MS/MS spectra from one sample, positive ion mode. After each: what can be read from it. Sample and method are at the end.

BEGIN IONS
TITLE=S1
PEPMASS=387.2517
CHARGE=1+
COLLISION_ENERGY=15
351.2306 100 C24H31O2+ loss of 2 H2O
387.2526 73 C24H35O4+ precursor
333.2208 58 C24H29O+ loss of 3 H2O
369.2422 57 C24H33O3+ loss of H2O
145.1012 49 C11H13+
143.0864 40 C11H11+
119.0858 36 C9H11+
209.1333 36 C16H17+
105.0705 35 C8H9+
185.1323 35 C14H17+
171.1173 31 C13H15+
199.1497 29
157.1010 29 C12H13+
159.1175 28 C12H15+
223.1495 28
155.0868 27
215.1457 27
183.1171 25 C14H15+
169.1015 24 C13H13+
227.1427 24 C16H19O+
181.1015 24 C14H13+
195.1185 24
353.2455 21
193.1002 21 C15H13+
129.0703 20 C10H9+
165.0672 20
323.2357 20 C23H31O+ loss of CH2O2 + H2O
107.0856 19 C8H11+
END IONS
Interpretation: The ion is C24H35O4+. RT = 5.5 min.
Candidates, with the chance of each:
  CC(CCC(=O)O)C1CCC2C3C(=CC(O)C12C)C1(C)CCC(O)CC1=CC3O as [M+H-H2O]+ (0.06)
  12alpha-hydroxy-3-oxochola-4,6-dien-24-oate, CC(CCC(=O)O)C1CCC2C3C=CC4=CC(=O)CCC4(C)C3CC(O)C12C as [M+H]+ (0.04)
  not listed (0.90)

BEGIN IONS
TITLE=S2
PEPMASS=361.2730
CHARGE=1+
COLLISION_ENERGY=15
131.0858 100 C10H11+
105.0696 86 C8H9+
129.0703 69 C10H9+
117.0701 57 C9H9+
133.1004 47 C10H13+
269.2258 38 C20H29+ loss of C3H8O3
269.3055 38
128.0641 35
361.2711 34 C23H37O3+ precursor
121.1005 32 C9H13+
143.0879 28
159.1169 28 C12H15+
189.1637 27 C14H21+
145.1017 26 C11H13+
268.3006 25
119.0860 24 C9H11+
171.1167 24 C13H15+
199.1489 22 C15H19+
115.0536 21 C9H7+
185.1293 21
135.1137 20
147.1167 20 C11H15+
107.0857 19 C8H11+
142.0781 18 C11H10+•
147.0798 18 C10H11O+
186.1350 17
179.0815 16
144.0881 16
END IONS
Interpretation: The ion is C23H37O3+. RT = 5.6 min

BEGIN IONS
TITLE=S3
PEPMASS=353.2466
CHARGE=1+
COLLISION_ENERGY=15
143.0857 100 C11H11+
169.1014 97 C13H13+
155.0855 83 C12H11+
183.1167 79 C14H15+
157.1014 77 C12H13+
235.1475 74 C18H19+
145.1012 61 C11H13+
181.1011 55 C14H13+
197.1320 52 C15H17+
225.1638 51 C17H21+
353.2466 49 C24H33O2+ precursor
128.0624 49 C10H8+•
171.1163 48 C13H15+
185.1325 46 C14H17+
239.1793 45 C18H23+
209.1321 44 C16H17+
142.0777 41 C11H10+•
170.1077 41
195.1166 41 C15H15+
196.1241 38 C15H16+•
105.0698 38 C8H9+
159.1165 37 C12H15+
131.0854 35 C10H11+
119.0860 34 C9H11+
199.1478 34 C15H19+
335.2361 33 C24H31O+ loss of H2O
129.0694 32 C10H9+
223.1483 31 C17H19+
END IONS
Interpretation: The ion is C24H33O2+. RT = 5.2 min

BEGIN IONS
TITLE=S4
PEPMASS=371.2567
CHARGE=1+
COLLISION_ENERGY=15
355.2625 100
145.1012 44 C11H13+
105.0701 38 C8H9+
159.1170 35 C12H15+
157.1012 35 C12H13+
199.1485 32 C15H19+
119.0859 31 C9H11+
143.0854 29 C11H11+
131.0853 29 C10H11+
239.1793 28 C18H23+
171.1169 27 C13H15+
213.1634 26 C16H21+
185.1329 25 C14H17+
133.1015 25 C10H13+
183.1165 22 C14H15+
356.2644 22
129.0698 21 C10H9+
107.0855 17 C8H11+
147.1168 17 C11H15+
117.0699 16 C9H9+
197.1328 16 C15H17+
209.1325 15 C16H17+
173.1330 15 C13H17+
169.1010 14 C13H13+
142.0779 14
227.1785 14 C17H23+
128.0622 14
211.1484 14 C16H19+
END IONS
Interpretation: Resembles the [M+H-2H2O]+ spectrum of Muricholic acid (CC(CCC(=O)O)C1CCC2C3C(O)C(O)C4CC(O)CCC4(C)C3CCC12C, m/z 373.2737); the precursor differs by -H2. That gives C24H35O3+. Treat the relationship as a lead only. RT = 5.2 min

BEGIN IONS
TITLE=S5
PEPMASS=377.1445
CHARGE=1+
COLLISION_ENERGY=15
243.0875 100
172.0870 54 C10H10N3+
198.0661 39 C11H8N3O+
377.1447 18 C17H21N4O6+ precursor
244.0909 13
145.0764 9
170.0710 9
173.0899 6
200.0829 6
199.0691 5
157.0636 3
359.1348 3 C17H19N4O5+ loss of H2O
130.0652 3
118.0653 2
103.0546 2
116.0494 2
END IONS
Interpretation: Tentative: Riboflavin (C17H20N4O6, [M+H]+), Cc1cc2nc3c(=O)[nH]c(=O)nc-3n(CC(O)C(O)C(O)CO)c2cc1C, or a close isomer. (Organoheterocyclic compounds > Pteridines and derivatives). RT = 5.2 min

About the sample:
Acquired on: Waters SYNAPT G2-S
